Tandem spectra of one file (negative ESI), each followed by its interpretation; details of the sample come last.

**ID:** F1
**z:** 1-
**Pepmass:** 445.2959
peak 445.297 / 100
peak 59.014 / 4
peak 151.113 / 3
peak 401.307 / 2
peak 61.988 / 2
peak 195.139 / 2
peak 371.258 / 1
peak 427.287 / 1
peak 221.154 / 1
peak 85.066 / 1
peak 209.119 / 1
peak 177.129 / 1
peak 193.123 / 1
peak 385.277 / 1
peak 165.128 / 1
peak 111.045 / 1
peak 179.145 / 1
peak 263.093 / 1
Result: The ion is C27H41O5-. Collision energy 27.5.
Fragment ions: 59.014: C2H3O2- | 85.066: C5H9O- | 111.045: C6H7O2- | 151.113: C10H15O- | 165.128: C11H17O- | 177.129: C12H17O- | 179.145: C12H19O- | 193.123: C12H17O2- | 195.139: C12H19O2- | 209.119: C12H17O3- | 221.154: C14H21O2- | 263.093: C14H15O5- loss of C13H26 | 371.258: C24H35O3- loss of C3H6O2 | 401.307: C26H41O3- loss of CO2 | 427.287: C27H39O4- loss of H2O | 445.297: C27H41O5- (precursor)

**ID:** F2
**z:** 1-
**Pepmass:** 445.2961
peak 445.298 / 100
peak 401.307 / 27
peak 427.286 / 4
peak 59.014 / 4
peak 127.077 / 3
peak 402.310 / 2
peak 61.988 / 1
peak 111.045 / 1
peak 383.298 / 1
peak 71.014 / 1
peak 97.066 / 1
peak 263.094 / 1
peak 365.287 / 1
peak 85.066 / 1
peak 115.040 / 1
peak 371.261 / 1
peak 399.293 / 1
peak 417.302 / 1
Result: The ion is C27H41O5-. Collision energy 27.5.
Fragment ions: 59.014: C2H3O2- | 71.014: C3H3O2- | 97.066: C6H9O- | 111.045: C6H7O2- | 127.077: C7H11O2- | 263.094: C14H15O5- loss of C13H26 | 401.307: C26H41O3- loss of CO2 | 427.286: C27H39O4- loss of H2O | 445.298: C27H41O5- (precursor)

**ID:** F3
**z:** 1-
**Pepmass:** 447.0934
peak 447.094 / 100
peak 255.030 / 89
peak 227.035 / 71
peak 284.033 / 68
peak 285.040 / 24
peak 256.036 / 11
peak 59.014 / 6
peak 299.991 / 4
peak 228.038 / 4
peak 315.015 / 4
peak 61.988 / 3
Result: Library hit: Kaempferol-3-O-glucoside; C21H20O11; [M-H]-; OC1C(O)C(CO)OC(Oc2c(-c3ccc(O)cc3)oc3cc(O)cc(O)c3c2=O)C1O. A positional isomer or stereoisomer could give the same spectrum. Collision energy 27.5.
Fragment ions: 227.035: C13H7O4- | 284.033: C15H8O6-• | 285.040: C15H9O6- loss of C6H10O5 | 447.094: C21H19O11- (precursor)

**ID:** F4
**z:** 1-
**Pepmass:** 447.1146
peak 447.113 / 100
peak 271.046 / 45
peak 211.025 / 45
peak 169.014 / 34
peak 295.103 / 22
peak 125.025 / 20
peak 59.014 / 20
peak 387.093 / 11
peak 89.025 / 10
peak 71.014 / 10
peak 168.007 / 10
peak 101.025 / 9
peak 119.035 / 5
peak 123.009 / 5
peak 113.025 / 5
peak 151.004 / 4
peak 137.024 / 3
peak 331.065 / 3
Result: The ion is C18H23O13-. Collision energy 27.5.
Fragment ions: 59.014: C2H3O2- | 71.014: C3H3O2- | 89.025: C3H5O3- | 101.025: C4H5O3- | 113.025: C5H5O3- | 119.035: C4H7O4- | 125.025: C6H5O3- | 137.024: C7H5O3- | 168.007: C7H4O5-• | 169.014: C7H5O5- | 211.025: C9H7O6- | 271.046: C11H11O8- loss of C7H12O5 | 295.103: C11H19O9- loss of C7H4O4 | 387.093: C16H19O11- loss of C2H4O2 | 447.113: C18H23O13- (precursor)

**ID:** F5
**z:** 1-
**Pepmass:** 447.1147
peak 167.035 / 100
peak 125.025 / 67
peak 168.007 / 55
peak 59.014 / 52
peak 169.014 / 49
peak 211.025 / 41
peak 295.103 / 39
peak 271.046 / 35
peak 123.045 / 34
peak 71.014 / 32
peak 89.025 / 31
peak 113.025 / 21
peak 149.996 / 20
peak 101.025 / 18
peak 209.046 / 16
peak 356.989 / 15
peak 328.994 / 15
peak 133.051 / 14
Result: Ion C18H23O13-, likely [M-H]- of C18H24O13; structure open. Collision energy 27.5.
Fragment ions: 59.014: C2H3O2- | 71.014: C3H3O2- | 89.025: C3H5O3- | 101.025: C4H5O3- | 113.025: C5H5O3- | 123.045: C7H7O2- | 125.025: C6H5O3- | 133.051: C5H9O4- | 167.035: C8H7O4- | 168.007: C7H4O5-• | 169.014: C7H5O5- | 209.046: C10H9O5- | 211.025: C9H7O6- | 271.046: C11H11O8- loss of C7H12O5 | 295.103: C11H19O9- loss of C7H4O4

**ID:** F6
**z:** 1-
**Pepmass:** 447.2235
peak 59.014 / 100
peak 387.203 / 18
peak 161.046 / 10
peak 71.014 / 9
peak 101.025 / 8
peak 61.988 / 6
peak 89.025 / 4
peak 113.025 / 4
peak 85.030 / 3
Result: The ion is C21H35O10-. Collision energy 27.5.
Fragment ions: 59.014: C2H3O2- | 71.014: C3H3O2- | 89.025: C3H5O3- | 101.025: C4H5O3- | 113.025: C5H5O3- | 161.046: C6H9O5- | 387.203: C19H31O8- loss of C2H4O2

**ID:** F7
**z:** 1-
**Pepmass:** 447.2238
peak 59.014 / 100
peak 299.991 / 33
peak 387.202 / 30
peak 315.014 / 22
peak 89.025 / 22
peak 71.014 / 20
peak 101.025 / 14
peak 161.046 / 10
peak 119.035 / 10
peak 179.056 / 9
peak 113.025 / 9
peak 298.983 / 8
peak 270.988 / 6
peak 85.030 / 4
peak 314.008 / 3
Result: The ion is C21H35O10-. Collision energy 27.5.
Fragment ions: 59.014: C2H3O2- | 71.014: C3H3O2- | 89.025: C3H5O3- | 101.025: C4H5O3- | 113.025: C5H5O3- | 119.035: C4H7O4- | 161.046: C6H9O5- | 179.056: C6H11O6- | 387.202: C19H31O8- loss of C2H4O2

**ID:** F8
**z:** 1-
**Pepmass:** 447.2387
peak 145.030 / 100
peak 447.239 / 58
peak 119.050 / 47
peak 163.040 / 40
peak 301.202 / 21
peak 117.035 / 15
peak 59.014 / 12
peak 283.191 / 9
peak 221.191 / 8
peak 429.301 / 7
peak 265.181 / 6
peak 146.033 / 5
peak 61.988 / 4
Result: The ion is C25H35O7-. Collision energy 27.5.
Fragment ions: 59.014: C2H3O2- | 117.035: C8H5O- | 119.050: C8H7O- | 145.030: C9H5O2- | 163.040: C9H7O3- | 221.191: C15H25O- | 265.181: C16H25O3- loss of C9H10O4 | 283.191: C16H27O4- loss of C9H8O3 | 301.202: C16H29O5- loss of C9H6O2 | 447.239: C25H35O7- (precursor)

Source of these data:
Study organism: Quercus aliena var. acutiserrata
Instrument: Q Exactive
Data set: Reference metabolome of Quercus aliena var. acutiserrata, several tissues, redundant spectra removed
